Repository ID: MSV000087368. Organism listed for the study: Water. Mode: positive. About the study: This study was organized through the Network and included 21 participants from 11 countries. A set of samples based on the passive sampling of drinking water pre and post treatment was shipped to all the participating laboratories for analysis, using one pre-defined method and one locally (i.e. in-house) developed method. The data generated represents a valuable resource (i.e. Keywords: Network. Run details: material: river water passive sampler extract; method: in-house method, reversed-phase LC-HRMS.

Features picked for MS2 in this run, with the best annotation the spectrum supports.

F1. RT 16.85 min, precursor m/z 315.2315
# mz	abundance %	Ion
69.0705	8.2	C5H9+
79.0546	5.4	C6H7+
81.0704	29.1	C6H9+
93.0703	56.0	C7H9+
107.0858	13.5	C8H11+
109.1013	17.5	C8H13+
123.0443	10.8	C7H7O2+
123.1171	11.1	C9H15+
135.1168	63.1	C10H15+
136.1207	6.3
181.1224	18.2	C11H17O2+
193.1223	93.7	C12H17O2+
194.1257	12.1
207.1373	15.7	C13H19O2+
221.1533	11.6	C14H21O2+ (C7H10 lost)
231.1376	10.6	C15H19O2+ (C6H12 lost)
233.1531	19.9	C15H21O2+ (C6H10 lost)
235.1689	21.7	C15H23O2+ (C6H8 lost)
247.1695	10.3	C16H23O2+ (C5H8 lost)
259.1689	45.7	C17H23O2+ (C4H8 lost)
260.1719	7.4
315.2313	100.0	precursor
C21H31O2+; most likely C21H30O2 as [M+H]+. No structure assigned. (p = 0.95).
Chance of each structure for C21H30O2 [M+H]+: delta9-Tetrahydrocannabinol, CCCCCc1cc(O)c2c(c1)OC(C)(C)C1CCC(C)=CC21, p=0.21 | Cannabidiol, C=C(C)C1CCC(C)=CC1c1c(O)cc(CCCCC)cc1O, p=0.19 | Isotetrahydrocannabinol, C=C(C)C1CCC2(C)CC1c1c(O)cc(CCCCC)cc1O2, p=0.04 | C=C(C)C1CCC=C(C)C1c1c(O)cc(CCCCC)cc1O, p=0.04 | CC=CC1CCC(C)=CC1c1c(O)cc(CCCCC)cc1O, p=0.04 | something else, p=0.48

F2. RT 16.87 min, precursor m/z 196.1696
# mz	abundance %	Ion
55.0550	84.2	C4H7+
72.0448	47.2	C3H6NO+
74.0970	79.4	C4H12N+
81.0706	64.7	C6H9+
83.0860	100.0	C6H11+
97.1014	73.7	C7H13+ (C5H9NO lost)
125.0023	66.9
141.0000	66.6
158.1537	57.0	C9H20NO+ (C3H2 lost)
The ion is C12H22NO+. (p = 0.97).
Chance of each structure for C12H21NO [M+H]+: 11-isocyanatoundec-1-ene, C=CCCCCCCCCCN=C=O, p=0.05 | undecanoyl cyanide, CCCCCCCCCCC(=O)C#N, p=0.05 | CCCCCCC=CCOCCC#N (in silico), p=0.03 | something else, p=0.87

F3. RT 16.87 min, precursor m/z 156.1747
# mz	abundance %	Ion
53.0394	12.1	C4H5+
58.0659	15.3	C3H8N+ (C7H14 lost)
70.0658	11.2	C4H8N+ (C6H14 lost)
74.0608	5.8
74.0971	12.3	C4H12N+ (C6H10 lost)
84.0811	11.9	C5H10N+ (C5H12 lost)
90.9772	5.9
95.0496	57.0
95.0861	31.1
98.0967	12.3	C6H12N+ (C4H10 lost)
100.1124	19.4	C6H14N+ (C4H8 lost)
102.0919	23.4
105.0452	17.3
106.9921	4.8
112.0761	10.1
125.0026	21.9
126.0913	5.4
126.1278	100.0	C8H16N+ (C2H6 lost)
127.1307	10.6
140.1433	88.7	C9H18N+ (CH4 lost)
141.0008	27.4
141.1517	45.1
The ion is C10H22N+. (p = 0.98)

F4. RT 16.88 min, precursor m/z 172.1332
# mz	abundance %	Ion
55.0550	7.3	C4H7+
58.0660	23.6
59.0499	7.6	C3H7O+
67.0550	51.4	C5H7+
72.0450	10.7
74.0607	77.6
83.0860	11.7	C6H11+ (C3H7NO2 lost)
86.0605	14.6
88.9530	8.4
89.0715	17.0
95.0860	8.0	C7H11+ (C2H7NO2 lost)
99.0807	34.0	C6H11O+ (C3H7NO lost)
100.1124	49.7
109.1014	100.0	C8H13+ (CH5NO2 lost)
110.1049	7.3
112.1123	9.7
119.0855	8.2	C9H11+ (2 H2O + NH3 lost)
126.0914	20.1
130.1589	11.9
144.1380	7.3
155.1063	11.2	C9H15O2+ (NH3 lost)
172.1328	11.6	precursor
The ion is C9H18NO2+. (p = 1.00)

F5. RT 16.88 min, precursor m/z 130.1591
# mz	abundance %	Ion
57.0707	24.7	C4H9+ (C4H11N lost)
58.0658	6.1	C3H8N+ (C5H12 lost)
72.0816	10.5	C4H10N+ (C4H10 lost)
74.0970	4.6	C4H12N+ (C4H8 lost)
75.0559	1.9
85.1017	44.6	C6H13+ (C2H7N lost)
86.1050	4.7
103.0869	6.6
130.1590	100.0	precursor
The ion is C8H20N+. Likely class: Organonitrogen compounds. (p = 0.97)

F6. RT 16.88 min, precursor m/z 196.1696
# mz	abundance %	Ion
81.0703	0.6	C6H9+
84.0448	0.7	C4H6NO+
95.0861	0.8	C7H11+
196.1696	100.0	precursor
The ion is C12H22NO+. (p = 1.00)

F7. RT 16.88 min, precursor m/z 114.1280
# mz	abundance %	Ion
55.0551	7.9	C4H7+ (C3H9N lost)
69.0706	6.9	C5H9+ (C2H7N lost)
70.0658	1.9	C4H8N+ (C3H8 lost)
71.0297	0.5
71.0862	2.2	C5H11+ (C2H5N lost)
79.0550	0.5
96.0811	1.6
97.1016	3.0	C7H13+ (NH3 lost)
114.1279	100.0	precursor
C7H16N+; most likely C7H15N as [M+H]+. No structure assigned. (p = 0.99).
Chance of each structure for C7H15N [M+H]+: Azocane, C1CCCNCCC1, p=0.10 | 2,6-Dimethylpiperidine, CC1CCCC(C)N1, p=0.04 | hept-6-en-1-amine, C=CCCCCCN, p=0.03 | N-ethenyl-3-methylbutan-1-amine, C=CNCCC(C)C, p=0.03 | something else, p=0.80

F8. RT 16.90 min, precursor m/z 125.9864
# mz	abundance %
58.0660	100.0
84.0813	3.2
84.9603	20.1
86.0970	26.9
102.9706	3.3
Unassigned.

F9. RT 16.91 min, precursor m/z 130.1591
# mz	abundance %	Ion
57.0708	26.3	C4H9+ (C4H11N lost)
58.0659	2.6	C3H8N+ (C5H12 lost)
72.0814	2.7	C4H10N+ (C4H10 lost)
74.0969	2.9	C4H12N+ (C4H8 lost)
85.1017	43.1	C6H13+ (C2H7N lost)
86.1055	1.3
103.0870	5.4
130.1591	100.0	precursor
The ion is C8H20N+. Likely class: Organonitrogen compounds. (p = 0.97)

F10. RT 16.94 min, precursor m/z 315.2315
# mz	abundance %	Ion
69.0705	8.9	C5H9+
71.0861	5.8	C5H11+
81.0705	32.7	C6H9+
93.0704	58.3	C7H9+
107.0858	15.8	C8H11+
109.1013	15.0	C8H13+
123.0442	8.4	C7H7O2+
123.1171	13.7	C9H15+
135.1168	56.9	C10H15+
136.1202	8.5
181.1222	18.8	C11H17O2+
193.1223	100.0	C12H17O2+
194.1257	13.0
207.1380	15.7	C13H19O2+
221.1540	17.8	C14H21O2+ (C7H10 lost)
231.1392	9.8
233.1539	18.5	C15H21O2+ (C6H10 lost)
235.1684	20.6	C15H23O2+ (C6H8 lost)
247.1683	8.1	C16H23O2+ (C5H8 lost)
259.1690	34.4	C17H23O2+ (C4H8 lost)
260.1722	10.3
315.2315	86.4	precursor
C21H31O2+; most likely C21H30O2 as [M+H]+. No structure assigned. (p = 0.95).
Chance of each structure for C21H30O2 [M+H]+: delta9-Tetrahydrocannabinol, CCCCCc1cc(O)c2c(c1)OC(C)(C)C1CCC(C)=CC21, p=0.21 | Cannabidiol, C=C(C)C1CCC(C)=CC1c1c(O)cc(CCCCC)cc1O, p=0.19 | Isotetrahydrocannabinol, C=C(C)C1CCC2(C)CC1c1c(O)cc(CCCCC)cc1O2, p=0.04 | C=C(C)C1CCC=C(C)C1c1c(O)cc(CCCCC)cc1O, p=0.04 | CC=CC1CCC(C)=CC1c1c(O)cc(CCCCC)cc1O, p=0.04 | something else, p=0.48

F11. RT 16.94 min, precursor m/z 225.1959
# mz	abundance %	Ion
69.0454	7.7	C3H5N2+
93.0703	5.8	C7H9+
95.0608	4.8	C5H7N2+
165.0548	7.2
207.1855	100.0	C13H23N2+ (H2O lost)
208.1888	15.4
225.1957	52.8	precursor
C13H25N2O+; most likely C13H24N2O as [M+H]+. No structure assigned. (p = 0.95).
Chance of each structure for C13H24N2O [M+H]+: 1-(1H-imidazol-2-yl)decan-1-ol, CCCCCCCCCC(O)c1ncc[nH]1, p=0.36 | 1-(1H-imidazol-2-yl)decan-2-ol, CCCCCCCCC(O)Cc1ncc[nH]1, p=0.12 | CCCCCCCCCC(O)c1cnc[nH]1 (in silico), p=0.04 | something else, p=0.48

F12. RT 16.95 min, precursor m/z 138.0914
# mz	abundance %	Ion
56.9657	25.9
69.0454	21.6
93.0702	8.0	C7H9+ (CH3NO lost)
98.0968	5.9
99.1047	3.3
109.0526	66.3	C6H7NO+•
110.0604	100.0	C6H8NO+ (C2H4 lost)
111.0637	5.2
121.0399	34.0
121.0648	5.1	C8H9O+ (NH3 lost)
138.0912	52.3	precursor
C8H12NO+; most likely C8H11NO as [M+H]+. No structure assigned. (p = 0.95).
Chance of each structure for C8H11NO [M+H]+: 4-(ethylamino)phenol, CCNc1ccc(O)cc1, p=0.15 | something else, p=0.85
